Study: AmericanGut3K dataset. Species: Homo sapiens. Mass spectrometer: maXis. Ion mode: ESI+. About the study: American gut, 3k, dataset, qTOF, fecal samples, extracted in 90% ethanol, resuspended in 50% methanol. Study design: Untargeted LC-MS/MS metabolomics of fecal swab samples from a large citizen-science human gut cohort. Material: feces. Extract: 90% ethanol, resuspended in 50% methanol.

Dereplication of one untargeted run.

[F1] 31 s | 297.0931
297.0932	100	C10H21N2O4S2+ precursor
182.0294	3	C5H12NO2S2+ (piece *SSC(C)(C)C(N)C(=O)O)
182.0089	5
181.0179	12
180.0143	89	C5H10NO2S2+ (piece *SSC(C)(C)C(N)C(=O)O)
150.0551	8	C8H8NO2+
148.0420	44	C5H10NO2S+ (piece *SC(C)(C)C(N)C(=O)O)
131.0154	13	C5H7O2S+
116.0716	4
108.9941	4
106.9974	63	C3H7S2+
102.0360	5	C4H8NS+
Annotation: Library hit: Penicillamine disulfide; C10H20N2O4S2; [M+H]+; CC(C)(SSC(C)(C)C(N)C(=O)O)C(N)C(=O)O. Compound class: Organic acids and derivatives / Carboxylic acids and derivatives.

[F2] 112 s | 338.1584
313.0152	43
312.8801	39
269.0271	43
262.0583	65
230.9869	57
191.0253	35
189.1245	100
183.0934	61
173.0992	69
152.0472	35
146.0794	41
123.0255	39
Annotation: Unknown.

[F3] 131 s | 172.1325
172.1325	100	C9H18NO2+ precursor
155.1245	2
155.1067	2	C9H15O2+ loss of NH3
154.1219	38	C9H16NO+ loss of H2O
137.0954	15	C9H13O+ loss of H2O + NH3
119.0848	3	C9H11+ loss of 2 H2O + NH3
95.0849	2
Annotation: Level 2: gabapentin | C9H17NO2 | [M+H]+ | NCC1(CC(=O)O)CCCCC1. Compound class: Carboxylic acids and derivatives.

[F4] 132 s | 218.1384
218.1372	100	C10H20NO4+ precursor
214.0558	4
205.0542	5
183.1319	5
181.0707	6
173.1385	4
172.1321	50	C9H18NO2+ loss of CH2O2
171.0606	4
163.0493	9
161.0819	7
158.1167	27	C8H16NO2+ loss of C2H4O2
136.9343	4
134.0384	10
114.9725	3
85.1030	4
Annotation: Composition C10H20NO4+; not identified further. (p = 1.00)

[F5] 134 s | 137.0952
137.0952	100	C9H13O+ precursor
120.0890	2
119.1409	1
119.1134	2
119.0851	26	C9H11+ loss of H2O
117.9300	2
117.0752	2
116.9608	1
109.1006	18	C8H13+ loss of CO
95.0839	8
95.0505	1
94.0724	1
93.0702	14	C7H9+ loss of C2H4O
92.0571	3
91.0546	11	C7H7+ loss of C2H6O
Annotation: Composition C9H13O+; not identified further. Possibly formed in the source. (p = 1.00)

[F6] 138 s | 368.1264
368.1272	15
333.0973	8
325.1398	18
324.1361	100	C15H22N3O3S+ loss of CO2
307.1107	42	C15H19N2O3S+ loss of CH3NO2
286.0815	8	C14H12N3O4+ loss of C2H10OS
216.0832	22	C13H14NS+
191.0901	14	C8H15O5+
189.0740	10
175.0828	16
174.0588	11	C7H12NO2S+
172.1307	9
160.0414	41	C6H10NO2S+
151.0877	15
130.0676	14	C6H12NS+
114.0353	13
106.0636	32
103.0540	8	C8H7+
Annotation: Likely formula C16H21N3O5S ([M+H]+, ion C16H22N3O5S+). Likely class: Carboxylic acids and derivatives. (p = 0.92).
Chance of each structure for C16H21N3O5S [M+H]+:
- CC1(C)SC(C(NC(=O)C(N)c2ccccc2)C(=O)O)NC1C(=O)O, p=0.51
- other, p=0.49

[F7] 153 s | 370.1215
370.1213	100	C19H20N3O3S+ precursor
355.1579	6
309.1573	5
295.0893	8	C17H15N2OS+ loss of C2H5NO2
270.0789	3
269.0737	36	C15H13N2OS+
237.1014	8	C15H13N2O+
236.0939	6	C15H12N2O+•
236.0266	4
227.0330	6
226.0311	41	C13H8NOS+
208.1002	4
208.0196	5	C10H8O3S+•
198.0359	3	C12H8NS+
171.0244	7
164.0498	4
147.0644	3
103.0383	14	C4H7O3+
Annotation: Likely formula C19H19N3O3S ([M+H]+, ion C19H20N3O3S+). Likely class: Benzothiazepines. (p = 0.94).
Chance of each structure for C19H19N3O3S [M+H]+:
- O=C(O)CN1CCN(C2=Nc3ccc(O)cc3Sc3ccccc32)CC1 (in silico), p=0.20
- other, p=0.80

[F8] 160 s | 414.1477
414.1473	100	C21H24N3O4S+ precursor
296.0925	2
295.0894	17	C17H15N2OS+
271.0724	3
270.0766	12
269.0741	68	C15H13N2OS+
263.1167	5	C17H15N2O+
238.1038	3
237.1011	13	C15H13N2O+
236.0941	4	C9H18NO4S+
234.1150	3
227.0356	4
226.0317	20	C13H8NOS+
208.0989	6
208.0213	4
172.0954	6	C8H14NO3+
171.0232	2
164.0478	3
Annotation: Likely formula C21H23N3O4S ([M+H]+, ion C21H24N3O4S+). Likely class: Benzothiazepines. (p = 0.97).
Chance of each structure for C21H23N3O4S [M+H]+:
- O=C(O)COCCN1CCN(C2=Nc3ccc(O)cc3Sc3ccccc32)CC1 (in silico), p=0.17
- other, p=0.83
